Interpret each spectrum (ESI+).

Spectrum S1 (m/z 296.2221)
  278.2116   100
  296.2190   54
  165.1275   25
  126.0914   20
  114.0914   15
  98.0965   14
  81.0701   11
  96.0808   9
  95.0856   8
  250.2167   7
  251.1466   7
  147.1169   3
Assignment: Unassigned. tR 9.4 min.

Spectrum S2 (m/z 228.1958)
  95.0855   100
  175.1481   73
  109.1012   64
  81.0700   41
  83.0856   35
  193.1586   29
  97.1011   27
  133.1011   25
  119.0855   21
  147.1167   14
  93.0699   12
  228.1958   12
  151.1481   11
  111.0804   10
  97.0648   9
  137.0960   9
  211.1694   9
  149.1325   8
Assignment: Ion formula C13H26NO2+; adduct and structure open. tR 9.4 min.
Annotated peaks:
m/z 228.1958 C13H26NO2+ precursor
m/z 211.1694 C13H23O2+ loss of NH3
m/z 193.1586 C13H21O+ loss of H2O + NH3
m/z 175.1481 C13H19+ loss of 2 H2O + NH3
m/z 151.1481 C11H19+ loss of C2H7NO2
m/z 149.1325 C11H17+ loss of C2H9NO2
m/z 147.1167 C11H15+ loss of C2H11NO2
m/z 133.1011 C10H13+ loss of C3H13NO2
m/z 119.0855 C9H11+
m/z 111.0804 C7H11O+
m/z 109.1012 C8H13+
m/z 97.1011 C7H13+
m/z 97.0648 C6H9O+
m/z 95.0855 C7H11+
m/z 93.0699 C7H9+
m/z 83.0856 C6H11+
m/z 81.0700 C6H9+

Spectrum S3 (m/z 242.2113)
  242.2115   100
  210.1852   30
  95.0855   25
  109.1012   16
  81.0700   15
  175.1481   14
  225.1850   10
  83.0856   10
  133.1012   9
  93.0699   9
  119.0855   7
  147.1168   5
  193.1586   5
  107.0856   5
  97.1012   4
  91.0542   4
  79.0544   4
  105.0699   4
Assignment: Ion formula C14H28NO2+; adduct and structure open. tR 9.4 min.
Annotated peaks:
m/z 242.2115 C14H28NO2+ precursor
m/z 225.1850 C14H25O2+ loss of NH3
m/z 210.1852 C13H24NO+ loss of CH4O
m/z 193.1586 C13H21O+ loss of CH7NO
m/z 175.1481 C13H19+ loss of CH9NO2
m/z 147.1168 C11H15+ loss of C3H13NO2
m/z 133.1012 C10H13+
m/z 119.0855 C9H11+
m/z 109.1012 C8H13+
m/z 107.0856 C8H11+
m/z 105.0699 C8H9+
m/z 97.1012 C7H13+
m/z 95.0855 C7H11+
m/z 93.0699 C7H9+
m/z 91.0542 C7H7+
m/z 83.0856 C6H11+
m/z 81.0700 C6H9+
m/z 79.0544 C6H7+

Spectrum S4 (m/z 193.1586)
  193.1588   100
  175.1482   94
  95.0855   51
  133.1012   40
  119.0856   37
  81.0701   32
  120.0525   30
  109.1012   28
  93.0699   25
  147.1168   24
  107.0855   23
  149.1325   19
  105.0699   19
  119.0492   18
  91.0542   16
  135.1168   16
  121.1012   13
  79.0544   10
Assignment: Ion formula C13H21O+; adduct and structure open. May be an in-source fragment. tR 9.4 min.
Annotated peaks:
m/z 193.1588 C13H21O+ precursor
m/z 175.1482 C13H19+ loss of H2O
m/z 149.1325 C11H17+ loss of C2H4O
m/z 147.1168 C11H15+ loss of C2H6O
m/z 135.1168 C10H15+ loss of C3H6O
m/z 133.1012 C10H13+ loss of C3H8O
m/z 121.1012 C9H13+ loss of C4H8O
m/z 119.0856 C9H11+ loss of C4H10O
m/z 109.1012 C8H13+ loss of C5H8O
m/z 107.0855 C8H11+ loss of C5H10O
m/z 105.0699 C8H9+ loss of C5H12O
m/z 95.0855 C7H11+ loss of C6H10O
m/z 93.0699 C7H9+
m/z 91.0542 C7H7+
m/z 81.0701 C6H9+
m/z 79.0544 C6H7+

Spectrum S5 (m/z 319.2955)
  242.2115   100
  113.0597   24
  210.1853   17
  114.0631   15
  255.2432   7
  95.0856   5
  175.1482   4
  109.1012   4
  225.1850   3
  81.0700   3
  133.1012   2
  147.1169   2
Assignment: Ion formula C17H39N2O3+; adduct and structure open. Another ion of the same compound would help confirm this. tR 9.4 min.
Annotated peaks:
m/z 255.2432 C15H31N2O+ loss of C2H8O2
m/z 242.2115 C14H28NO2+ loss of C3H11NO
m/z 175.1482 C13H19+
m/z 113.0597 C6H9O2+
m/z 95.0856 C7H11+

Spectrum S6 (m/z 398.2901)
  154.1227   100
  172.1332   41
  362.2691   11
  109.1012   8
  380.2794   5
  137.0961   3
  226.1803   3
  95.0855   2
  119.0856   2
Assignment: Likely formula C22H39NO5 ([M+H]+, ion C22H40NO5+). tR 9.5 min.
Annotated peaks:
m/z 380.2794 C22H38NO4+ loss of H2O
m/z 362.2691 C22H36NO3+ loss of 2 H2O
m/z 172.1332 C9H18NO2+
m/z 154.1227 C9H16NO+
m/z 109.1012 C8H13+
Candidates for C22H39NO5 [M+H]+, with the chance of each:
O=C(O)CCCCCCCCCCCC(=O)NCC1(CC(=O)O)CCCCC1 (in silico), p=0.10
not listed, p=0.90

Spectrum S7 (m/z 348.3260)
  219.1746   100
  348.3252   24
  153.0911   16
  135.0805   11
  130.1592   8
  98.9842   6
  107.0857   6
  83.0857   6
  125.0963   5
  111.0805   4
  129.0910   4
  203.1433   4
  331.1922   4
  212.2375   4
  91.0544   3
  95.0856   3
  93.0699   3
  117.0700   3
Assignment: Tentative composition C23H42NO+. Likely class: Benzene and substituted derivatives. tR 9.5 min.
Annotated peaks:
m/z 348.3252 C23H42NO+ precursor
m/z 219.1746 C15H23O+
m/z 135.0805 C9H11O+
m/z 130.1592 C8H20N+
m/z 125.0963 C8H13O+
m/z 111.0805 C7H11O+
m/z 107.0857 C8H11+
m/z 83.0857 C6H11+

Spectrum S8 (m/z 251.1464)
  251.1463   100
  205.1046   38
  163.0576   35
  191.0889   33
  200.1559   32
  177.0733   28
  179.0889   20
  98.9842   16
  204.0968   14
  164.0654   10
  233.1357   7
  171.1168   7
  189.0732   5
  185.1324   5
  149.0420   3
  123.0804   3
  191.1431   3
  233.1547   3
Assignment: Tentative composition C15H23OS+. tR 9.5 min.
Annotated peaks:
m/z 251.1463 C15H23OS+ precursor
m/z 233.1357 C15H21S+ loss of H2O
m/z 205.1046 C13H17S+ loss of C2H6O
m/z 204.0968 C13H16S+•
m/z 200.1559 C15H20+•
m/z 191.1431 C13H19O+ loss of C2H4S
m/z 191.0889 C12H15S+ loss of C3H8O
m/z 189.0732 C12H13S+ loss of C3H10O
m/z 185.1324 C14H17+ loss of CH6OS
m/z 179.0889 C11H15S+ loss of C4H8O
m/z 177.0733 C11H13S+ loss of C4H10O
m/z 171.1168 C13H15+ loss of C2H8OS
m/z 164.0654 C10H12S+•
m/z 163.0576 C10H11S+ loss of C5H12O
m/z 149.0420 C9H9S+
m/z 123.0804 C8H11O+

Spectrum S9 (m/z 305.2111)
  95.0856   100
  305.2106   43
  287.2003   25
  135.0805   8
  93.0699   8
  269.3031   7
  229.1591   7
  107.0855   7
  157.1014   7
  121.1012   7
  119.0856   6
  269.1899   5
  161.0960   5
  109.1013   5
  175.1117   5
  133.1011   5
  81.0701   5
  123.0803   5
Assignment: Ion formula C19H29O3+; adduct and structure open. tR 9.5 min.
Annotated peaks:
m/z 305.2106 C19H29O3+ precursor
m/z 287.2003 C19H27O2+ loss of H2O
m/z 269.1899 C19H25O+ loss of 2 H2O
m/z 229.1591 C16H21O+ loss of C3H8O2
m/z 175.1117 C12H15O+
m/z 161.0960 C11H13O+
m/z 157.1014 C12H13+
m/z 135.0805 C9H11O+
m/z 133.1011 C10H13+
m/z 123.0803 C8H11O+
m/z 121.1012 C9H13+
m/z 119.0856 C9H11+
m/z 109.1013 C8H13+
m/z 107.0855 C8H11+
m/z 95.0856 C7H11+
m/z 93.0699 C7H9+
m/z 81.0701 C6H9+

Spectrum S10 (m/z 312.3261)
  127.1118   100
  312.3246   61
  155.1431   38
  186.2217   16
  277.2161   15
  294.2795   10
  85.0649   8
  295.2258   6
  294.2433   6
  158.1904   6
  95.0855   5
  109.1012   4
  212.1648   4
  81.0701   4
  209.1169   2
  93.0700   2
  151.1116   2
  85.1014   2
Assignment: Ion formula C20H42NO+; adduct and structure open. tR 9.5 min.
Annotated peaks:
m/z 312.3246 C20H42NO+ precursor
m/z 186.2217 C12H28N+
m/z 158.1904 C10H24N+
m/z 155.1431 C10H19O+
m/z 127.1118 C8H15O+
m/z 109.1012 C8H13+
m/z 95.0855 C7H11+
m/z 85.0649 C5H9O+

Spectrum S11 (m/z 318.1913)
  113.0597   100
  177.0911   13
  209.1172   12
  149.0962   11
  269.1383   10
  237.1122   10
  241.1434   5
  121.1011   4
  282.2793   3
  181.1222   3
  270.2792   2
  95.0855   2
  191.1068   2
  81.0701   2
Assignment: Likely formula C15H24O6 ([M+NH4]+, ion C15H28NO6+). tR 9.6 min.
Annotated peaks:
m/z 269.1383 C14H21O5+ loss of CH7NO
m/z 241.1434 C13H21O4+ loss of C2H7NO2
m/z 237.1122 C13H17O4+ loss of C2H11NO2
m/z 209.1172 C12H17O3+
m/z 149.0962 C10H13O+
m/z 121.1011 C9H13+
m/z 113.0597 C6H9O2+

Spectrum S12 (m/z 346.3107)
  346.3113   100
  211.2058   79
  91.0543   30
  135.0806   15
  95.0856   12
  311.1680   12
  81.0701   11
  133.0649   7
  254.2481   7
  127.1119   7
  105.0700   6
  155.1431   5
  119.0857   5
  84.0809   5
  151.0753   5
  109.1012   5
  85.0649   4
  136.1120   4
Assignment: Ion formula C23H40NO+; adduct and structure open. tR 9.6 min.
Annotated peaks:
m/z 346.3113 C23H40NO+ precursor
m/z 254.2481 C16H32NO+ loss of C7H8
m/z 211.2058 C14H27O+
m/z 155.1431 C10H19O+
m/z 136.1120 C9H14N+
m/z 135.0806 C9H11O+
m/z 133.0649 C9H9O+
m/z 127.1119 C8H15O+
m/z 119.0857 C9H11+
m/z 109.1012 C8H13+
m/z 105.0700 C8H9+
m/z 95.0856 C7H11+
m/z 91.0543 C7H7+
m/z 85.0649 C5H9O+
m/z 84.0809 C5H10N+
m/z 81.0701 C6H9+

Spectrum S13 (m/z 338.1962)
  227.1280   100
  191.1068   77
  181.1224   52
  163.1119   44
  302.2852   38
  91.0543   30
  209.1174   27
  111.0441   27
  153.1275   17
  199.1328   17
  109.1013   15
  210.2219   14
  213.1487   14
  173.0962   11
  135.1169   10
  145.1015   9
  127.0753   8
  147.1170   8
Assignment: Likely formula C18H24O5 ([M+NH4]+, ion C18H28NO5+). tR 9.6 min.
Annotated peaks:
m/z 227.1280 C12H19O4+
m/z 213.1487 C12H21O3+
m/z 209.1174 C12H17O3+
m/z 199.1328 C11H19O3+
m/z 191.1068 C12H15O2+
m/z 181.1224 C11H17O2+
m/z 173.0962 C12H13O+
m/z 163.1119 C11H15O+
m/z 153.1275 C10H17O+
m/z 147.1170 C11H15+
m/z 145.1015 C11H13+
m/z 135.1169 C10H15+
m/z 127.0753 C7H11O2+
m/z 111.0441 C6H7O2+
m/z 109.1013 C8H13+
m/z 91.0543 C7H7+

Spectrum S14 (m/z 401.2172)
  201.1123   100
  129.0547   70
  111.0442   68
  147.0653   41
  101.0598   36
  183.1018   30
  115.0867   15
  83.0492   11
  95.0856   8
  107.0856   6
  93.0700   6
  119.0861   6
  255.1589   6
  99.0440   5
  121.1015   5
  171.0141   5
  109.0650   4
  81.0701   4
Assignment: Ion formula C20H33O8+; adduct and structure open. tR 9.6 min.
Annotated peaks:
m/z 255.1589 C14H23O4+
m/z 201.1123 C10H17O4+
m/z 183.1018 C10H15O3+
m/z 171.0141 C3H7O8+
m/z 147.0653 C6H11O4+
m/z 129.0547 C6H9O3+
m/z 121.1015 C9H13+
m/z 119.0861 C9H11+
m/z 111.0442 C6H7O2+
m/z 109.0650 C7H9O+
m/z 107.0856 C8H11+
m/z 101.0598 C5H9O2+
m/z 99.0440 C5H7O2+
m/z 95.0856 C7H11+
m/z 93.0700 C7H9+
m/z 83.0492 C5H7O+
m/z 81.0701 C6H9+

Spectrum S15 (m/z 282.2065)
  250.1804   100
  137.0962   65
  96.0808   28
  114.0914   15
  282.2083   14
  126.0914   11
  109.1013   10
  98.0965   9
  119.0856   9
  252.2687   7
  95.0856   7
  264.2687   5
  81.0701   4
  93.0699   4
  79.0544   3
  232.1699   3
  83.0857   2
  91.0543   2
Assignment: Ion formula C16H28NO3+; adduct and structure open. tR 9.7 min.
Annotated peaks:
m/z 282.2083 C16H28NO3+ precursor
m/z 250.1804 C15H24NO2+ loss of CH4O
m/z 137.0962 C9H13O+
m/z 126.0914 C7H12NO+
m/z 119.0856 C9H11+
m/z 114.0914 C6H12NO+
m/z 109.1013 C8H13+
m/z 98.0965 C6H12N+
m/z 96.0808 C6H10N+
m/z 95.0856 C7H11+
m/z 81.0701 C6H9+

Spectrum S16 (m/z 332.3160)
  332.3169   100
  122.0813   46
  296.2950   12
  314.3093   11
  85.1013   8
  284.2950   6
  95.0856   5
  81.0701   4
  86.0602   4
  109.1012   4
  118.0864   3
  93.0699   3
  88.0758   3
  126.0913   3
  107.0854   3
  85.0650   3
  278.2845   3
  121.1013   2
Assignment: Tentative composition C19H42NO3+. tR 9.7 min.
Annotated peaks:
m/z 332.3169 C19H42NO3+ precursor
m/z 296.2950 C19H38NO+ loss of 2 H2O
m/z 284.2950 C18H38NO+ loss of CH4O2
m/z 278.2845 C19H36N+ loss of 3 H2O
m/z 126.0913 C7H12NO+
m/z 122.0813 C4H12NO3+
m/z 121.1013 C9H13+
m/z 118.0864 C5H12NO2+
m/z 109.1012 C8H13+
m/z 107.0854 C8H11+
m/z 95.0856 C7H11+
m/z 93.0699 C7H9+
m/z 88.0758 C4H10NO+
m/z 86.0602 C4H8NO+
m/z 85.1013 C6H13+
m/z 85.0650 C5H9O+
m/z 81.0701 C6H9+

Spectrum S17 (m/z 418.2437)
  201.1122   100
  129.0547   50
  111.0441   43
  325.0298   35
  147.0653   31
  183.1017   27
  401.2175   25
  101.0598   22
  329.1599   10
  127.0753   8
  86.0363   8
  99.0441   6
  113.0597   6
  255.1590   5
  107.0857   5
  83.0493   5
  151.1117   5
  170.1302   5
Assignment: Ion formula C20H36NO8+; adduct and structure open. tR 9.7 min.
Annotated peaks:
m/z 401.2175 C20H33O8+ loss of NH3
m/z 329.1599 C16H25O7+ loss of C4H11NO
m/z 255.1590 C14H23O4+
m/z 201.1122 C10H17O4+
m/z 183.1017 C10H15O3+
m/z 151.1117 C10H15O+
m/z 147.0653 C6H11O4+
m/z 129.0547 C6H9O3+
m/z 127.0753 C7H11O2+
m/z 113.0597 C6H9O2+
m/z 111.0441 C6H7O2+
m/z 107.0857 C8H11+
m/z 101.0598 C5H9O2+
m/z 99.0441 C5H7O2+
m/z 83.0493 C5H7O+

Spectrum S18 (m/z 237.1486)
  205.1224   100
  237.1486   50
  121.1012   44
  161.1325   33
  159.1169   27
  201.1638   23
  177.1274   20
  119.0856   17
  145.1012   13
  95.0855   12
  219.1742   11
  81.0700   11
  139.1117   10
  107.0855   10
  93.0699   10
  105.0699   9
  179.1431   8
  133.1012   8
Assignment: Likely formula C14H20O3 ([M+H]+, ion C14H21O3+). tR 9.7 min.
Annotated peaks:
m/z 237.1486 C14H21O3+ precursor
m/z 205.1224 C13H17O2+ loss of CH4O
m/z 179.1431 C12H19O+ loss of C2H2O2
m/z 177.1274 C12H17O+ loss of C2H4O2
m/z 161.1325 C12H17+ loss of C2H4O3
m/z 159.1169 C12H15+ loss of C2H6O3
m/z 145.1012 C11H13+ loss of C3H8O3
m/z 139.1117 C9H15O+ loss of C5H6O2
m/z 133.1012 C10H13+
m/z 121.1012 C9H13+
m/z 119.0856 C9H11+
m/z 107.0855 C8H11+
m/z 105.0699 C8H9+
m/z 95.0855 C7H11+
m/z 93.0699 C7H9+
m/z 81.0700 C6H9+

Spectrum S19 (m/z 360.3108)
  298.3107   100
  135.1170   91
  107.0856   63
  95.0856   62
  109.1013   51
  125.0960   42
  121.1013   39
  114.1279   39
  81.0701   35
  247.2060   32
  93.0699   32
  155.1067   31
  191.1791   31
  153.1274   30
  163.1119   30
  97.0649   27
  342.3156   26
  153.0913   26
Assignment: Ion formula C20H42NO4+; adduct and structure open. tR 9.8 min.
Annotated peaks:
m/z 298.3107 C19H40NO+ loss of CH2O3
m/z 247.2060 C17H27O+
m/z 191.1791 C14H23+
m/z 163.1119 C11H15O+
m/z 155.1067 C9H15O2+
m/z 153.1274 C10H17O+
m/z 153.0913 C9H13O2+
m/z 135.1170 C10H15+
m/z 125.0960 C8H13O+
m/z 121.1013 C9H13+
m/z 109.1013 C8H13+
m/z 107.0856 C8H11+
m/z 97.0649 C6H9O+
m/z 95.0856 C7H11+
m/z 93.0699 C7H9+
m/z 81.0701 C6H9+

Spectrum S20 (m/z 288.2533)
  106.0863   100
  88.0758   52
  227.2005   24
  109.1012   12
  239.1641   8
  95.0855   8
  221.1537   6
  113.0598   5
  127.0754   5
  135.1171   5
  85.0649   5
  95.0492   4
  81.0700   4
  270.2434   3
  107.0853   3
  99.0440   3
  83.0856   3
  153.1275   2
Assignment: C16H33NO3, [M+H]+: Lauryl diethanolamide or an isomer (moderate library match). CCCCCCCCCCCC(=O)N(CCO)CCO Chain isomers are possible. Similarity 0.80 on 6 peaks. tR 9.8 min.
Annotated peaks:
m/z 270.2434 C16H32NO2+ loss of H2O
m/z 227.2005 C14H27O2+ loss of C2H7NO
m/z 109.1012 C8H13+
m/z 106.0863 C4H12NO2+
m/z 95.0855 C7H11+
m/z 88.0758 C4H10NO+
m/z 83.0856 C6H11+
m/z 81.0700 C6H9+

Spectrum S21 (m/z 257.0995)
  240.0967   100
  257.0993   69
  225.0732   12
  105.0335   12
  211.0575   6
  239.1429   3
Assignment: Likely formula C16H16OS ([M+H]+, ion C16H17OS+). tR 9.8 min.
Annotated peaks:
m/z 257.0993 C16H17OS+ precursor
m/z 240.0967 C16H16S+•
m/z 225.0732 C15H13S+ loss of CH4O
m/z 211.0575 C14H11S+ loss of C2H6O
m/z 105.0335 C7H5O+
Candidates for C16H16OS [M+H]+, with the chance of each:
3-ethyl-8-methyl-6H-benzo[c]thiochromene 5-oxide, CCc1ccc2c(c1)S(=O)Cc1cc(C)ccc1-2, p=0.04
2,9,9-trimethylthioxanthene 10-oxide, Cc1ccc2c(c1)C(C)(C)c1ccccc1S2=O, p=0.03
CCc1ccc2c(c1)S(=O)c1cc(CC)ccc1-2 (in silico), p=0.03
not listed, p=0.90

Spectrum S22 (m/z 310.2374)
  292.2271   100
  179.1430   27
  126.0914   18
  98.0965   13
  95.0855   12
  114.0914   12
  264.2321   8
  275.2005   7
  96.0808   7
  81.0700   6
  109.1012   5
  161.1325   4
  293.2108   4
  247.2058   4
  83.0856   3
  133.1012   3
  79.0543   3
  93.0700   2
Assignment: Ion formula C18H32NO3+; adduct and structure open. tR 9.8 min.
Annotated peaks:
m/z 292.2271 C18H30NO2+ loss of H2O
m/z 275.2005 C18H27O2+ loss of H2O + NH3
m/z 264.2321 C17H30NO+ loss of CH2O2
m/z 179.1430 C12H19O+
m/z 126.0914 C7H12NO+
m/z 114.0914 C6H12NO+
m/z 109.1012 C8H13+
m/z 98.0965 C6H12N+
m/z 96.0808 C6H10N+
m/z 95.0855 C7H11+
m/z 81.0700 C6H9+

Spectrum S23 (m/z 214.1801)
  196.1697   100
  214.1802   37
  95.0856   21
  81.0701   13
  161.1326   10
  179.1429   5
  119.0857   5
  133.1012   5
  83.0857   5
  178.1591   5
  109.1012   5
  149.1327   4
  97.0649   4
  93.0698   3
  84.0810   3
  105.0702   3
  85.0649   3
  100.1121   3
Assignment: Likely formula C12H23NO2 ([M+H]+, ion C12H24NO2+). tR 9.8 min.
Annotated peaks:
m/z 214.1802 C12H24NO2+ precursor
m/z 196.1697 C12H22NO+ loss of H2O
m/z 179.1429 C12H19O+ loss of H2O + NH3
m/z 178.1591 C12H20N+ loss of 2 H2O
m/z 161.1326 C12H17+ loss of 2 H2O + NH3
m/z 149.1327 C11H17+ loss of CH7NO2
m/z 133.1012 C10H13+ loss of C2H11NO2
m/z 119.0857 C9H11+ loss of C3H13NO2
m/z 109.1012 C8H13+
m/z 95.0856 C7H11+
m/z 83.0857 C6H11+
m/z 81.0701 C6H9+
Candidates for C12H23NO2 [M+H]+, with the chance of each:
12-aminododec-5-enoic acid, NCCCCCCC=CCCCC(=O)O, p=0.10
not listed, p=0.90

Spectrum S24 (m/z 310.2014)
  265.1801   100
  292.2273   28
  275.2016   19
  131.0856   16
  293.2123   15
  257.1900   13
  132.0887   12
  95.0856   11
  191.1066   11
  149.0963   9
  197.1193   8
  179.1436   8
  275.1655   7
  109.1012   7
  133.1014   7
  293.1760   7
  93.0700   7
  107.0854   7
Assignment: Ion formula C17H28NO4+; adduct and structure open. tR 9.9 min.
Annotated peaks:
m/z 265.1801 C16H25O3+ loss of CH3NO
m/z 191.1066 C12H15O2+
m/z 179.1436 C12H19O+
m/z 149.0963 C10H13O+
m/z 133.1014 C10H13+
m/z 131.0856 C10H11+
m/z 109.1012 C8H13+
m/z 107.0854 C8H11+
m/z 95.0856 C7H11+
m/z 93.0700 C7H9+

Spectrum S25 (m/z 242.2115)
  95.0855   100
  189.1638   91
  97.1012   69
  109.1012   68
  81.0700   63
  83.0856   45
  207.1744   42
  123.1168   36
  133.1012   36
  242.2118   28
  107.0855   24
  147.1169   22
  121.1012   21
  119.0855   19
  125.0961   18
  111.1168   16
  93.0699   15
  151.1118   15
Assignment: Ion formula C14H28NO2+; adduct and structure open. tR 9.9 min.
Annotated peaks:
m/z 242.2118 C14H28NO2+ precursor
m/z 207.1744 C14H23O+ loss of H2O + NH3
m/z 189.1638 C14H21+ loss of 2 H2O + NH3
m/z 147.1169 C11H15+ loss of C3H13NO2
m/z 133.1012 C10H13+
m/z 125.0961 C8H13O+
m/z 123.1168 C9H15+
m/z 121.1012 C9H13+
m/z 119.0855 C9H11+
m/z 111.1168 C8H15+
m/z 109.1012 C8H13+
m/z 107.0855 C8H11+
m/z 97.1012 C7H13+
m/z 95.0855 C7H11+
m/z 93.0699 C7H9+
m/z 83.0856 C6H11+
m/z 81.0700 C6H9+

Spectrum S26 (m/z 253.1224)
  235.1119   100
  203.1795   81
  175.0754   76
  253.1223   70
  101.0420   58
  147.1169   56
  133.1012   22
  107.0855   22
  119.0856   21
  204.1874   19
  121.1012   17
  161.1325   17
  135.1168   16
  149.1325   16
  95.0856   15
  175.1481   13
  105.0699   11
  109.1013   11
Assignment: Likely formula C17H16O2 ([M+H]+, ion C17H17O2+). tR 9.9 min.
Annotated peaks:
m/z 253.1223 C17H17O2+ precursor
m/z 235.1119 C17H15O+ loss of H2O
m/z 175.0754 C11H11O2+ loss of C6H6
m/z 133.1012 C10H13+
m/z 121.1012 C9H13+
m/z 119.0856 C9H11+
m/z 107.0855 C8H11+
m/z 105.0699 C8H9+
m/z 95.0856 C7H11+

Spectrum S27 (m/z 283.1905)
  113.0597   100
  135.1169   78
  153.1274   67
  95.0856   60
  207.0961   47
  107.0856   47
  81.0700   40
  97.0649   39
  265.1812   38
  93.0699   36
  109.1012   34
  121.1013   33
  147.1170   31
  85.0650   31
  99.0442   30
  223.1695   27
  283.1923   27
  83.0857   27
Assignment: Ion formula C16H27O4+; adduct and structure open. tR 9.9 min.
Annotated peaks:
m/z 283.1923 C16H27O4+ precursor
m/z 223.1695 C14H23O2+ loss of C2H4O2
m/z 153.1274 C10H17O+
m/z 147.1170 C11H15+
m/z 135.1169 C10H15+
m/z 121.1013 C9H13+
m/z 113.0597 C6H9O2+
m/z 109.1012 C8H13+
m/z 107.0856 C8H11+
m/z 99.0442 C5H7O2+
m/z 97.0649 C6H9O+
m/z 95.0856 C7H11+
m/z 93.0699 C7H9+
m/z 85.0650 C5H9O+
m/z 83.0857 C6H11+
m/z 81.0700 C6H9+

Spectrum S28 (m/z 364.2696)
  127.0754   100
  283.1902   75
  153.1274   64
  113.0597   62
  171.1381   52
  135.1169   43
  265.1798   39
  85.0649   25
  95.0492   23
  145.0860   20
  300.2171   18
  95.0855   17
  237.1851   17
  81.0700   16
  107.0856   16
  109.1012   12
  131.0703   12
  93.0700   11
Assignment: Likely formula C18H34O6 ([M+NH4]+, ion C18H38NO6+). tR 9.9 min.
Annotated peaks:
m/z 300.2171 C16H30NO4+ loss of C2H8O2
m/z 283.1902 C16H27O4+ loss of C2H11NO2
m/z 265.1798 C16H25O3+ loss of C2H13NO3
m/z 237.1851 C15H25O2+
m/z 171.1381 C10H19O2+
m/z 153.1274 C10H17O+
m/z 145.0860 C7H13O3+
m/z 135.1169 C10H15+
m/z 131.0703 C6H11O3+
m/z 127.0754 C7H11O2+
m/z 113.0597 C6H9O2+
m/z 109.1012 C8H13+
m/z 107.0856 C8H11+
m/z 95.0855 C7H11+
m/z 95.0492 C6H7O+
m/z 93.0700 C7H9+
m/z 85.0649 C5H9O+
m/z 81.0700 C6H9+

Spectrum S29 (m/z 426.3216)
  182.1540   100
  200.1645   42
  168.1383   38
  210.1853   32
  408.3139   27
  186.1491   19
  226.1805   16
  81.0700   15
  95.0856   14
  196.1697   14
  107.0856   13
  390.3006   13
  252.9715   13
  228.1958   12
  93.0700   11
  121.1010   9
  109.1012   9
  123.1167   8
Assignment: Ion formula C24H44NO5+; adduct and structure open. tR 9.9 min.
Annotated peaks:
m/z 390.3006 C24H40NO3+ loss of 2 H2O
m/z 228.1958 C13H26NO2+
m/z 226.1805 C13H24NO2+
m/z 210.1853 C13H24NO+
m/z 200.1645 C11H22NO2+
m/z 196.1697 C12H22NO+
m/z 186.1491 C10H20NO2+
m/z 182.1540 C11H20NO+
m/z 168.1383 C10H18NO+
m/z 123.1167 C9H15+
m/z 121.1010 C9H13+
m/z 109.1012 C8H13+
m/z 107.0856 C8H11+
m/z 95.0856 C7H11+
m/z 93.0700 C7H9+
m/z 81.0700 C6H9+

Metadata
Source given for the study: environmental samples
MS platform: Q Exactive
Study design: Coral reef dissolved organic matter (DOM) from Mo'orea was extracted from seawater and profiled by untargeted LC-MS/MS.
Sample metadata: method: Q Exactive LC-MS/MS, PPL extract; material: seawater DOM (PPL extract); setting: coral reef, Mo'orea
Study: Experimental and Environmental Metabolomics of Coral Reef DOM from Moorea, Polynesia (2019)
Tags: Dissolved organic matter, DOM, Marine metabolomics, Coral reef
